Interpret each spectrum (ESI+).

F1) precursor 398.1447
	61.075 4
	129.055 6 <C6H9O3+>
	133.029 29 <C8H5O2+>
	141.018 8 <C6H5O4+>
	149.024 12 <C8H5O3+>
	204.102 100 <C12H14NO2+>
	205.106 10
	222.113 36 <C12H16NO3+>
	260.810 5
	296.835 5
	307.335 5
	380.133 12 <C18H22NO8+ (loss of H2O)>
	381.138 6
Call: Best ion formula, uncertain: C18H24NO9+. Likely class: Organooxygen compounds. Estimated probability 0.89. Eluted at 156 s.

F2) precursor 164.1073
	52.893 1
	57.070 2
	60.081 1
	72.045 36 <C3H6NO+ (loss of C7H8)>
	91.890 4
	93.070 10 <C7H9+ (loss of C3H5NO)>
	107.049 2
	109.065 3 <C7H9O+ (loss of C3H5N)>
	119.049 55 <C8H7O+ (loss of C2H7N)>
	120.053 5
	120.081 4 <C8H10N+ (loss of C2H4O)>
	123.081 1
	124.087 4
	142.967 2
	149.861 1
	153.941 2
	164.107 100 <C10H14NO+ precursor>
Call: C10H14NO+; most likely C10H13NO as [M+H]+. No structure assigned. Estimated probability 0.97. Eluted at 191 s.
Candidates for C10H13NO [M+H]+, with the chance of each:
  n,n,3-trimethylbenzamide, Cc1cccc(C(=O)N(C)C)c1 10%
  N,N-dimethylcyclohepta-1,3,6-triene-1-carboxamide, CN(C)C(=O)C1=CC=CCC=C1 9%
  N,N,4-trimethylbenzamide, Cc1ccc(C(=O)N(C)C)cc1 6%
  N,N,2-trimethylbenzamide, Cc1ccccc1C(=O)N(C)C 6%
  none of these 69%

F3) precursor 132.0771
	70.065 6
	74.024 3
	86.060 3
	86.097 13
	87.055 5 <C3H7N2O+ (loss of CH3NO)>
	90.055 100 <C3H8NO2+ (loss of CH2N2)>
	91.058 4
	114.066 2
	116.071 3
	132.077 66 <C4H10N3O2+ precursor>
Call: The ion is C4H10N3O2+. Likely class: Carboxylic acids and derivatives. Estimated probability 1.00. Eluted at 16 s.

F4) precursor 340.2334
	87.044 13 <C4H7O2+>
	89.060 100 <C4H9O2+>
	90.063 5
	90.977 2
	91.891 3
	131.071 6 <C6H11O3+>
	133.086 41 <C6H13O3+>
	134.090 3
	177.113 15 <C8H17O4+>
Call: C15H34NO7+; most likely C15H30O7 as [M+NH4]+. No structure assigned. Estimated probability 0.93. Eluted at 188 s.
Candidates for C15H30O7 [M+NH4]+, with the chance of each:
  C=C(C)OCCOCCOCCOCCOCCOCCO 17%
  CC=COCCOCCOCCOCCOCCOCCO 9%
  CC1(C)OCCOCCOCCOCCOCCOCCO1 (in silico) 5%
  none of these 69%
